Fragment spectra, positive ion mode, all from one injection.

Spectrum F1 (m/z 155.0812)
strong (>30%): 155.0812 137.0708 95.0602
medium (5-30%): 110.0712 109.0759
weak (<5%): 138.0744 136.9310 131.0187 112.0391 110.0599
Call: Ion C7H11N2O2+, likely [M+H]+ of C7H10N2O2; structure open. Estimated probability 0.99. It comes off at 18 s.
Possible structures for C7H10N2O2 [M+H]+ (probability): 3-(1-methylimidazol-4-yl)propanoic acid, Cn1cnc(CCC(=O)O)c1 (10%) | other (90%)
Fragment ions: 95.0602 = C5H7N2+ (C2H4O2 lost) | 109.0759 = C6H9N2+ (CH2O2 lost) | 137.0708 = C7H9N2O+ (H2O lost) | 155.0812 = precursor

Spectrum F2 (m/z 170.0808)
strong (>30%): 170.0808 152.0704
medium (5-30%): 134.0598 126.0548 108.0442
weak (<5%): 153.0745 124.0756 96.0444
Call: Ion formula C8H12NO3+; adduct and structure open. Likely class: Pyridines and derivatives. Estimated probability 1.00. It comes off at 19 s.
Fragment ions: 108.0442 = C6H6NO+ (C2H6O2 lost) | 126.0548 = C6H8NO2+ (C2H4O lost) | 134.0598 = C8H8NO+ (2 H2O lost) | 152.0704 = C8H10NO2+ (H2O lost) | 170.0808 = precursor

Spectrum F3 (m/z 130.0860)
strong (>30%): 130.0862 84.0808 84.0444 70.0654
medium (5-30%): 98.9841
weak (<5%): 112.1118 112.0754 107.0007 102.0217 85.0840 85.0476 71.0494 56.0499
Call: Ion formula C6H12NO2+; adduct and structure open. Likely class: Carboxylic acids and derivatives. Estimated probability 1.00. It comes off at 19 s.
Fragment ions: 70.0654 = C4H8N+ (C2H4O2 lost) | 84.0444 = C4H6NO+ (C2H6O lost) | 84.0808 = C5H10N+ (CH2O2 lost) | 130.0862 = precursor

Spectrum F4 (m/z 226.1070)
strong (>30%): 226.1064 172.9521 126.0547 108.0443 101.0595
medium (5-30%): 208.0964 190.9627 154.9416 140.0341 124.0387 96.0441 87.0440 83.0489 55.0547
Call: Ion formula C11H16NO4+; adduct and structure open. Estimated probability 0.99. It comes off at 19 s.
Possible structures for C11H15NO4 [M+H]+ (probability): 5-(3-hydroxy-2-methyl-4-oxo-1-pyridinyl)pentanoic acid, Cc1c(O)c(=O)ccn1CCCCC(=O)O (17%) | other (83%)
Fragment ions: 55.0547 = C4H7+ | 83.0489 = C5H7O+ | 87.0440 = C4H7O2+ | 96.0441 = C5H6NO+ | 101.0595 = C5H9O2+ | 108.0443 = C6H6NO+ | 124.0387 = C6H6NO2+ | 126.0547 = C6H8NO2+ | 140.0341 = C6H6NO3+ (C5H10O lost) | 208.0964 = C11H14NO3+ (H2O lost) | 226.1064 = precursor

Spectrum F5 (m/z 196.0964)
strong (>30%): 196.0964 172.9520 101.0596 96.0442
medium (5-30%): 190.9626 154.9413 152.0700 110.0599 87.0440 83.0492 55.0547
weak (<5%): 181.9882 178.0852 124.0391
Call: Ion formula C10H14NO3+; adduct and structure open. Estimated probability 0.94. It comes off at 20 s.
Fragment ions: 55.0547 = C4H7+ | 83.0492 = C5H7O+ | 87.0440 = C4H7O2+ | 96.0442 = C5H6NO+ | 101.0596 = C5H9O2+ (C5H5NO lost) | 110.0599 = C6H8NO+ (C4H6O2 lost) | 124.0391 = C6H6NO2+ (C4H8O lost) | 152.0700 = C8H10NO2+ (C2H4O lost) | 178.0852 = C10H12NO2+ (H2O lost) | 196.0964 = precursor

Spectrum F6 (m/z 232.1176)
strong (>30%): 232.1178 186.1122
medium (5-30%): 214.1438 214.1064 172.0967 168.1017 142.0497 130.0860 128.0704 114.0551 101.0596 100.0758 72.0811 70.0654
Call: Ion formula C10H18NO5+; adduct and structure open. Likely class: Carboxylic acids and derivatives. Estimated probability 0.99. It comes off at 20 s.
Possible structures (probability): CC(C)C(NCC(=O)C(O)C(O)CO)C(=O)O as [M+H-H2O]+ (8%) | CC(C)C(C(=O)O)N1CC(O)CC1C(=O)O as [M+H]+ (5%) | other (87%)
Fragment ions: 70.0654 = C4H8N+ | 72.0811 = C4H10N+ | 100.0758 = C5H10NO+ | 101.0596 = C5H9O2+ | 114.0551 = C5H8NO2+ | 128.0704 = C6H10NO2+ | 130.0860 = C6H12NO2+ | 142.0497 = C6H8NO3+ (C4H10O2 lost) | 168.1017 = C9H14NO2+ (CH2O2 + H2O lost) | 172.0967 = C8H14NO3+ (C2H4O2 lost) | 186.1122 = C9H16NO3+ (CH2O2 lost) | 214.1064 = C10H16NO4+ (H2O lost) | 232.1178 = precursor

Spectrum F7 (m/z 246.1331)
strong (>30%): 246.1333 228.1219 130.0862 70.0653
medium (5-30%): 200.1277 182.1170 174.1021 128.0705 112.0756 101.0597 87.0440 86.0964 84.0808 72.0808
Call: Ion C11H20NO5+, likely [M+H]+ of C11H19NO5; structure open. Likely class: Carboxylic acids and derivatives. Estimated probability 0.85. It comes off at 21 s.
Fragment ions: 70.0653 = C4H8N+ | 72.0808 = C4H10N+ | 84.0808 = C5H10N+ | 86.0964 = C5H12N+ | 87.0440 = C4H7O2+ | 101.0597 = C5H9O2+ | 112.0756 = C6H10NO+ | 128.0705 = C6H10NO2+ | 130.0862 = C6H12NO2+ | 182.1170 = C10H16NO2+ (CH2O2 + H2O lost) | 200.1277 = C10H18NO3+ (CH2O2 lost) | 228.1219 = C11H18NO4+ (H2O lost) | 246.1333 = precursor

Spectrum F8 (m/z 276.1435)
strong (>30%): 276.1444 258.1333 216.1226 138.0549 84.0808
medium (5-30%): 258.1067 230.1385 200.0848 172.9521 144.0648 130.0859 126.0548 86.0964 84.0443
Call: Ion formula C12H22NO6+; adduct and structure open. Estimated probability 0.98. It comes off at 21 s.
Fragment ions: 84.0443 = C4H6NO+ | 84.0808 = C5H10N+ | 86.0964 = C5H12N+ | 126.0548 = C6H8NO2+ | 130.0859 = C6H12NO2+ | 138.0549 = C7H8NO2+ | 144.0648 = C6H10NO3+ | 216.1226 = C10H18NO4+ (C2H4O2 lost) | 230.1385 = C11H20NO4+ (CH2O2 lost) | 258.1333 = C12H20NO5+ (H2O lost) | 276.1444 = precursor

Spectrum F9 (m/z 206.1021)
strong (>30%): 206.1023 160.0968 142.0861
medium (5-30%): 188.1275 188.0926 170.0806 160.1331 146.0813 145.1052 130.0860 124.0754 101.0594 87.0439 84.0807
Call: Ion C8H16NO5+, likely [M+H]+ of C8H15NO5; structure open. Likely class: Carboxylic acids and derivatives. Estimated probability 0.96. It comes off at 21 s.
Possible structures for C8H15NO5 [M+H]+ (probability): CC(O)C(NCCCC(=O)O)C(=O)O (in silico) (9%) | O=C(O)CCCNC(CCO)C(=O)O (in silico) (3%) | other (88%)
Fragment ions: 84.0807 = C5H10N+ | 87.0439 = C4H7O2+ | 101.0594 = C5H9O2+ | 124.0754 = C7H10NO+ (CH6O4 lost) | 130.0860 = C6H12NO2+ (C2H4O3 lost) | 142.0861 = C7H12NO2+ (CH2O2 + H2O lost) | 146.0813 = C6H12NO3+ (C2H4O2 lost) | 160.0968 = C7H14NO3+ (CH2O2 lost) | 170.0806 = C8H12NO3+ (2 H2O lost) | 206.1023 = precursor

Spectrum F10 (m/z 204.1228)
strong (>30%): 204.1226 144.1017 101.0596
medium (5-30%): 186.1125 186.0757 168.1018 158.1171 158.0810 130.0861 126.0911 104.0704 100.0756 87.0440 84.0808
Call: Ion formula C9H18NO4+; adduct and structure open. Estimated probability 1.00. It comes off at 22 s.
Fragment ions: 84.0808 = C5H10N+ | 87.0440 = C4H7O2+ | 100.0756 = C5H10NO+ | 101.0596 = C5H9O2+ | 104.0704 = C4H10NO2+ | 126.0911 = C7H12NO+ (C2H6O3 lost) | 130.0861 = C6H12NO2+ (C3H6O2 lost) | 144.1017 = C7H14NO2+ (C2H4O2 lost) | 158.0810 = C7H12NO3+ (C2H6O lost) | 158.1171 = C8H16NO2+ (CH2O2 lost) | 168.1018 = C9H14NO2+ (2 H2O lost) | 186.1125 = C9H16NO3+ (H2O lost) | 204.1226 = precursor

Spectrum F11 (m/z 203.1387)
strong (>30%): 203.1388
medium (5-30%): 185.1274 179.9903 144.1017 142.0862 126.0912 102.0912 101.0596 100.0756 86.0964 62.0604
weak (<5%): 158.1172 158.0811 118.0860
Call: Ion formula C9H19N2O3+; adduct and structure open. Estimated probability 0.99. It comes off at 22 s.
Fragment ions: 62.0604 = C2H8NO+ | 86.0964 = C5H12N+ | 100.0756 = C5H10NO+ | 101.0596 = C5H9O2+ | 102.0912 = C5H12NO+ | 118.0860 = C5H12NO2+ (C4H7NO lost) | 126.0912 = C7H12NO+ (C2H7NO2 lost) | 142.0862 = C7H12NO2+ (C2H7NO lost) | 144.1017 = C7H14NO2+ (C2H5NO lost) | 158.0811 = C7H12NO3+ (C2H7N lost) | 158.1172 = C8H16NO2+ (CH3NO lost) | 185.1274 = C9H17N2O2+ (H2O lost) | 203.1388 = precursor

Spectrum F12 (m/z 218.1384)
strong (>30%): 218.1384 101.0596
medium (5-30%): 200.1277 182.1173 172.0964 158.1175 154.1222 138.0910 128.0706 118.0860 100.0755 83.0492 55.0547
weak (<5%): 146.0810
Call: Ion formula C10H20NO4+; adduct and structure open. Estimated probability 1.00. It comes off at 22 s.
Fragment ions: 55.0547 = C4H7+ | 83.0492 = C5H7O+ | 100.0755 = C5H10NO+ | 101.0596 = C5H9O2+ | 118.0860 = C5H12NO2+ | 128.0706 = C6H10NO2+ (C4H10O2 lost) | 138.0910 = C8H12NO+ (C2H8O3 lost) | 146.0810 = C6H12NO3+ (C4H8O lost) | 154.1222 = C9H16NO+ (CH2O2 + H2O lost) | 158.1175 = C8H16NO2+ (C2H4O2 lost) | 172.0964 = C8H14NO3+ (C2H6O lost) | 182.1173 = C10H16NO2+ (2 H2O lost) | 200.1277 = C10H18NO3+ (H2O lost) | 218.1384 = precursor

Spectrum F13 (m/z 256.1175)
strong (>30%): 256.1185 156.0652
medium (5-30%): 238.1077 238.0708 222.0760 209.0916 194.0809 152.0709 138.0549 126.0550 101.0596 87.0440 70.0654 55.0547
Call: Ion C12H18NO5+, likely [M+H]+ of C12H17NO5; structure open. Estimated probability 0.72. It comes off at 23 s.
Fragment ions: 55.0547 = C4H7+ | 70.0654 = C4H8N+ | 87.0440 = C4H7O2+ | 101.0596 = C5H9O2+ | 126.0550 = C6H8NO2+ | 138.0549 = C7H8NO2+ | 152.0709 = C8H10NO2+ | 156.0652 = C7H10NO3+ | 194.0809 = C10H12NO3+ (C2H6O2 lost) | 222.0760 = C11H12NO4+ (CH6O lost) | 238.1077 = C12H16NO4+ (H2O lost) | 256.1185 = precursor

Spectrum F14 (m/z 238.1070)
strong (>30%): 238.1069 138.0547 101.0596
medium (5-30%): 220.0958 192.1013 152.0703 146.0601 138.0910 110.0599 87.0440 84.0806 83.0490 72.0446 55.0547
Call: Ion formula C12H16NO4+; adduct and structure open. Estimated probability 1.00. It comes off at 23 s.
Fragment ions: 55.0547 = C4H7+ | 72.0446 = C3H6NO+ | 83.0490 = C5H7O+ | 84.0806 = C5H10N+ | 87.0440 = C4H7O2+ | 101.0596 = C5H9O2+ | 110.0599 = C6H8NO+ | 138.0547 = C7H8NO2+ | 138.0910 = C8H12NO+ | 146.0601 = C9H8NO+ (C3H8O3 lost) | 152.0703 = C8H10NO2+ (C4H6O2 lost) | 192.1013 = C11H14NO2+ (CH2O2 lost) | 220.0958 = C12H14NO3+ (H2O lost) | 238.1069 = precursor

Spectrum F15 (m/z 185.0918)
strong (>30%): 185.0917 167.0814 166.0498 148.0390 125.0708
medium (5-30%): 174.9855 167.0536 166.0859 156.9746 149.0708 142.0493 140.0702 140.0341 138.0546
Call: Ion formula C8H13N2O3+; adduct and structure open. Estimated probability 1.00. It comes off at 23 s.
Fragment ions: 125.0708 = C6H9N2O+ (C2H4O2 lost) | 138.0546 = C7H8NO2+ (CH5NO lost) | 140.0341 = C6H6NO3+ (C2H7N lost) | 140.0702 = C7H10NO2+ (CH3NO lost) | 142.0493 = C6H8NO3+ (C2H5N lost) | 149.0708 = C8H9N2O+ (2 H2O lost) | 167.0814 = C8H11N2O2+ (H2O lost) | 185.0917 = precursor

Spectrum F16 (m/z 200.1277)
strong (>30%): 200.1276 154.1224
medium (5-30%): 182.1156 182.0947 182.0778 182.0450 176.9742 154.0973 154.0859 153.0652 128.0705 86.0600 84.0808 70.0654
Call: Ion formula C10H18NO3+; adduct and structure open. Estimated probability 0.99. It comes off at 24 s.
Fragment ions: 70.0654 = C4H8N+ | 84.0808 = C5H10N+ | 86.0600 = C4H8NO+ | 128.0705 = C6H10NO2+ (C4H8O lost) | 154.0859 = C8H12NO2+ (C2H6O lost) | 154.1224 = C9H16NO+ (CH2O2 lost) | 200.1276 = precursor

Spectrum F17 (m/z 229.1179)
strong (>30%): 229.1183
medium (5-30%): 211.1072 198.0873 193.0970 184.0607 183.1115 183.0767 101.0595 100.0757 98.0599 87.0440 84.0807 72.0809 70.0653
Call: Ion formula C10H17N2O4+; adduct and structure open. Likely class: Carboxylic acids and derivatives. Estimated probability 1.00. It comes off at 24 s.
Fragment ions: 70.0653 = C4H8N+ | 72.0809 = C4H10N+ | 84.0807 = C5H10N+ | 87.0440 = C4H7O2+ | 98.0599 = C5H8NO+ | 100.0757 = C5H10NO+ | 101.0595 = C5H9O2+ | 183.0767 = C8H11N2O3+ (C2H6O lost) | 184.0607 = C8H10NO4+ (C2H7N lost) | 193.0970 = C10H13N2O2+ (2 H2O lost) | 211.1072 = C10H15N2O3+ (H2O lost) | 229.1183 = precursor

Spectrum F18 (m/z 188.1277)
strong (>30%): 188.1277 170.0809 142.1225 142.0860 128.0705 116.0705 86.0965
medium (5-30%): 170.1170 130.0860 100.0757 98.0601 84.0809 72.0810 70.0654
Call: Ion formula C9H18NO3+; adduct and structure open. Estimated probability 1.00. It comes off at 24 s.
Fragment ions: 70.0654 = C4H8N+ | 72.0810 = C4H10N+ | 84.0809 = C5H10N+ | 86.0965 = C5H12N+ | 98.0601 = C5H8NO+ (C4H10O2 lost) | 100.0757 = C5H10NO+ (C4H8O2 lost) | 116.0705 = C5H10NO2+ (C4H8O lost) | 128.0705 = C6H10NO2+ (C3H8O lost) | 130.0860 = C6H12NO2+ (C3H6O lost) | 142.0860 = C7H12NO2+ (C2H6O lost) | 142.1225 = C8H16NO+ (CH2O2 lost) | 170.1170 = C9H16NO2+ (H2O lost) | 188.1277 = precursor

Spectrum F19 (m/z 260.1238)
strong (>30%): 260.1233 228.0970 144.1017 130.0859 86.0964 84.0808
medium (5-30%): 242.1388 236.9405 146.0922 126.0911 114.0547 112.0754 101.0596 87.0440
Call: Ion C10H18N3O5+, likely [M+H]+ of C10H17N3O5; structure open. Likely class: Carboxylic acids and derivatives. Estimated probability 0.84. It comes off at 24 s.
Fragment ions: 84.0808 = C5H10N+ | 86.0964 = C5H12N+ | 87.0440 = C4H7O2+ | 101.0596 = C5H9O2+ | 112.0754 = C6H10NO+ | 114.0547 = C5H8NO2+ | 126.0911 = C7H12NO+ | 130.0859 = C6H12NO2+ | 144.1017 = C7H14NO2+ | 146.0922 = C5H12N3O2+ | 228.0970 = C9H14N3O4+ (CH4O lost) | 260.1233 = precursor

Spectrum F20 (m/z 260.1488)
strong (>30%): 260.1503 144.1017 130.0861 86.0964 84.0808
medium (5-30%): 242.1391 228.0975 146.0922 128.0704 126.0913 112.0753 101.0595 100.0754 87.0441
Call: Ion C12H22NO5+, likely [M+H]+ of C12H21NO5; structure open. Likely class: Carboxylic acids and derivatives. Estimated probability 0.94. It comes off at 26 s.
Fragment ions: 84.0808 = C5H10N+ | 86.0964 = C5H12N+ | 87.0441 = C4H7O2+ | 100.0754 = C5H10NO+ | 101.0595 = C5H9O2+ | 112.0753 = C6H10NO+ | 126.0913 = C7H12NO+ | 128.0704 = C6H10NO2+ | 130.0861 = C6H12NO2+ | 144.1017 = C7H14NO2+ | 242.1391 = C12H20NO4+ (H2O lost) | 260.1503 = precursor

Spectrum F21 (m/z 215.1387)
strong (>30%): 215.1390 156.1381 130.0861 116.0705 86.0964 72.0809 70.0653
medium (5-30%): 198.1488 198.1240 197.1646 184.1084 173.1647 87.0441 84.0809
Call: Ion C10H19N2O3+, likely [M+H]+ of C10H18N2O3; structure open. Likely class: Carboxylic acids and derivatives. Estimated probability 0.97. It comes off at 26 s.
Fragment ions: 70.0653 = C4H8N+ | 72.0809 = C4H10N+ | 84.0809 = C5H10N+ | 86.0964 = C5H12N+ | 87.0441 = C4H7O2+ | 116.0705 = C5H10NO2+ (C5H9NO lost) | 130.0861 = C6H12NO2+ (C4H7NO lost) | 156.1381 = C9H18NO+ (CHNO2 lost) | 215.1390 = precursor

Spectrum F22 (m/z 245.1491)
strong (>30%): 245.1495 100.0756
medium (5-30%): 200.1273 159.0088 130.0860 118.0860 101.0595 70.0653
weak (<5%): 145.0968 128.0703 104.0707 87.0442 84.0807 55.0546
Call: Ion formula C11H21N2O4+; adduct and structure open. Likely class: Carboxylic acids and derivatives. Estimated probability 1.00. It comes off at 28 s.
Fragment ions: 55.0546 = C4H7+ | 70.0653 = C4H8N+ | 84.0807 = C5H10N+ | 87.0442 = C4H7O2+ | 100.0756 = C5H10NO+ | 101.0595 = C5H9O2+ | 104.0707 = C4H10NO2+ | 118.0860 = C5H12NO2+ | 128.0703 = C6H10NO2+ | 130.0860 = C6H12NO2+ | 145.0968 = C6H13N2O2+ | 200.1273 = C10H18NO3+ (CH3NO lost) | 245.1495 = precursor

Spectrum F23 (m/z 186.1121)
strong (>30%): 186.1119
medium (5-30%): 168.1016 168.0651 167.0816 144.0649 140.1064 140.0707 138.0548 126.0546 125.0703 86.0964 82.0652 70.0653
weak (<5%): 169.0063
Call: Ion formula C9H16NO3+; adduct and structure open. Estimated probability 0.98. It comes off at 29 s.
Fragment ions: 70.0653 = C4H8N+ | 82.0652 = C5H8N+ | 86.0964 = C5H12N+ | 126.0546 = C6H8NO2+ (C3H8O lost) | 138.0548 = C7H8NO2+ (C2H8O lost) | 140.0707 = C7H10NO2+ (C2H6O lost) | 140.1064 = C8H14NO+ (CH2O2 lost) | 144.0649 = C6H10NO3+ (C3H6 lost) | 168.1016 = C9H14NO2+ (H2O lost) | 186.1119 = precursor

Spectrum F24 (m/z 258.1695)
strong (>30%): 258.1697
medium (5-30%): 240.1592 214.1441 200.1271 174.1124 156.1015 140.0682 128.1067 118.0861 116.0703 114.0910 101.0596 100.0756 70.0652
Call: Ion formula C13H24NO4+; adduct and structure open. Estimated probability 0.93. It comes off at 30 s.
Fragment ions: 70.0652 = C4H8N+ | 100.0756 = C5H10NO+ | 101.0596 = C5H9O2+ | 114.0910 = C6H12NO+ | 116.0703 = C5H10NO2+ | 118.0861 = C5H12NO2+ | 128.1067 = C7H14NO+ | 156.1015 = C8H14NO2+ | 174.1124 = C8H16NO3+ (C5H8O lost) | 200.1271 = C10H18NO3+ (C3H6O lost) | 214.1441 = C11H20NO3+ (C2H4O lost) | 240.1592 = C13H22NO3+ (H2O lost) | 258.1697 = precursor

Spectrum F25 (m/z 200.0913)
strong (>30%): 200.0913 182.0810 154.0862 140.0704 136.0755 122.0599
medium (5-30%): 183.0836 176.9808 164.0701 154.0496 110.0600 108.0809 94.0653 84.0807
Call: Ion formula C9H14NO4+; adduct and structure open. Estimated probability 1.00. It comes off at 30 s.
Fragment ions: 84.0807 = C5H10N+ | 94.0653 = C6H8N+ | 108.0809 = C7H10N+ (C2H4O4 lost) | 110.0600 = C6H8NO+ (C3H6O3 lost) | 122.0599 = C7H8NO+ (C2H6O3 lost) | 136.0755 = C8H10NO+ (CH2O2 + H2O lost) | 140.0704 = C7H10NO2+ (C2H4O2 lost) | 154.0496 = C7H8NO3+ (C2H6O lost) | 154.0862 = C8H12NO2+ (CH2O2 lost) | 164.0701 = C9H10NO2+ (2 H2O lost) | 182.0810 = C9H12NO3+ (H2O lost) | 200.0913 = precursor

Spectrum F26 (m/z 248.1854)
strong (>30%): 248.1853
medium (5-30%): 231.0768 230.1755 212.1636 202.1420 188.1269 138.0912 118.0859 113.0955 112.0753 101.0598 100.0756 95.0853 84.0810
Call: Ion formula C12H26NO4+; adduct and structure open. Estimated probability 0.95. It comes off at 31 s.
Fragment ions: 84.0810 = C5H10N+ | 95.0853 = C7H11+ | 100.0756 = C5H10NO+ | 101.0598 = C5H9O2+ | 112.0753 = C6H10NO+ | 113.0955 = C7H13O+ | 118.0859 = C5H12NO2+ | 212.1636 = C12H22NO2+ (2 H2O lost) | 230.1755 = C12H24NO3+ (H2O lost) | 248.1853 = precursor

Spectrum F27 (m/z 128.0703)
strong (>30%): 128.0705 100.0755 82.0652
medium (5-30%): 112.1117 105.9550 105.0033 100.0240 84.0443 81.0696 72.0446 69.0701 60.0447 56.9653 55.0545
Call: Ion formula C6H10NO2+; adduct and structure open. Estimated probability 1.00. It comes off at 32 s.
Fragment ions: 55.0545 = C4H7+ (C2H3NO2 lost) | 60.0447 = C2H6NO+ (C4H4O lost) | 69.0701 = C5H9+ (CHNO2 lost) | 72.0446 = C3H6NO+ (C3H4O lost) | 82.0652 = C5H8N+ (CH2O2 lost) | 84.0443 = C4H6NO+ (C2H4O lost) | 100.0755 = C5H10NO+ (CO lost) | 128.0705 = precursor

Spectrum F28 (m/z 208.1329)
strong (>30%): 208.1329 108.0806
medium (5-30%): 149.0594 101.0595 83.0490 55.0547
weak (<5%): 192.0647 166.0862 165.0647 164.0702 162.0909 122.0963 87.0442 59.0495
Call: Ion formula C12H18NO2+; adduct and structure open. Estimated probability 1.00. It comes off at 33 s.
Fragment ions: 55.0547 = C4H7+ | 59.0495 = C3H7O+ | 83.0490 = C5H7O+ | 101.0595 = C5H9O2+ | 108.0806 = C7H10N+ | 149.0594 = C9H9O2+ (C3H9N lost) | 162.0909 = C10H12NO+ (C2H6O lost) | 164.0702 = C9H10NO2+ (C3H8 lost) | 208.1329 = precursor

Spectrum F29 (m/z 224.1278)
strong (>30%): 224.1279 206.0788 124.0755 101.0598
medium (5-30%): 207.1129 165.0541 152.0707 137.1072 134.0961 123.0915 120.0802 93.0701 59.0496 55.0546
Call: Ion formula C12H18NO3+; adduct and structure open. Estimated probability 0.95. It comes off at 37 s.
Fragment ions: 55.0546 = C4H7+ | 59.0496 = C3H7O+ | 93.0701 = C7H9+ | 101.0598 = C5H9O2+ | 120.0802 = C8H10N+ | 124.0755 = C7H10NO+ | 134.0961 = C9H12N+ (C3H6O3 lost) | 152.0707 = C8H10NO2+ (C4H8O lost) | 165.0541 = C9H9O3+ (C3H9N lost) | 224.1279 = precursor

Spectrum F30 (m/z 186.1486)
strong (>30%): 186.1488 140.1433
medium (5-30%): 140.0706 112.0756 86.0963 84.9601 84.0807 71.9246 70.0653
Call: Ion C10H20NO2+, likely [M+H]+ of C10H19NO2; structure open. Likely class: Carboxylic acids and derivatives. Estimated probability 0.95. It comes off at 43 s.
Fragment ions: 70.0653 = C4H8N+ | 84.0807 = C5H10N+ | 86.0963 = C5H12N+ | 112.0756 = C6H10NO+ (C4H10O lost) | 140.1433 = C9H18N+ (CH2O2 lost) | 186.1488 = precursor

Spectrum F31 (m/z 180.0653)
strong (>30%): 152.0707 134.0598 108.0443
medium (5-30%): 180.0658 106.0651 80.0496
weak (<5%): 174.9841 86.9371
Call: Ion formula C9H10NO3+; adduct and structure open. Estimated probability 1.00. It comes off at 68 s.
Possible structures (probability): 2-[2-formyl-5-(hydroxymethyl)pyrrol-1-yl]propanoic acid, CC(C(=O)O)n1c(C=O)ccc1CO as [M+H-H2O]+ (in silico) (17%) | CC1C(=O)OCc2ccc(C=O)n21 as [M+H]+ (4%) | other (79%)
Fragment ions: 80.0496 = C5H6N+ | 106.0651 = C7H8N+ (C2H2O3 lost) | 108.0443 = C6H6NO+ (C3H4O2 lost) | 134.0598 = C8H8NO+ (CH2O2 lost) | 152.0707 = C8H10NO2+ (CO lost) | 180.0658 = precursor

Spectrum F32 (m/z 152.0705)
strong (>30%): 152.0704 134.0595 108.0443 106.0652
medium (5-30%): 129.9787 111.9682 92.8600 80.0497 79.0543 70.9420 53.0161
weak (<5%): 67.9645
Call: Ion formula C8H10NO2+; adduct and structure open. May be an in-source fragment. Estimated probability 1.00. It comes off at 70 s.
Fragment ions: 79.0543 = C6H7+ (C2H3NO2 lost) | 80.0497 = C5H6N+ (C3H4O2 lost) | 106.0652 = C7H8N+ (CH2O2 lost) | 108.0443 = C6H6NO+ (C2H4O lost) | 134.0595 = C8H8NO+ (H2O lost) | 152.0704 = precursor

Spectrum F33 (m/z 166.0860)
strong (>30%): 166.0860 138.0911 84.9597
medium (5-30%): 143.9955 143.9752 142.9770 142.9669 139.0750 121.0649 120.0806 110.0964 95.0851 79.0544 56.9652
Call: Ion formula C9H12NO2+; adduct and structure open. Estimated probability 0.99. It comes off at 97 s.
Fragment ions: 79.0544 = C6H7+ (C3H5NO2 lost) | 95.0851 = C7H11+ (C2HNO2 lost) | 110.0964 = C7H12N+ (C2O2 lost) | 120.0806 = C8H10N+ (CH2O2 lost) | 121.0649 = C8H9O+ (CH3NO lost) | 138.0911 = C8H12NO+ (CO lost) | 139.0750 = C8H11O2+ (HCN lost) | 166.0860 = precursor

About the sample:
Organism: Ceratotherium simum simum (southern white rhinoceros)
MS platform: Q Exactive
Sample metadata: extract: methanol-water (1:1); sex: female; latitude and longitude as deposited: 32.88 N, 117.23 W; material: feces; method: C18 reverse phase, positive ESI, Q Exactive; health: healthy; setting: zoo
Dataset: SD Zoo - Rhino fecal samples 2019
MassIVE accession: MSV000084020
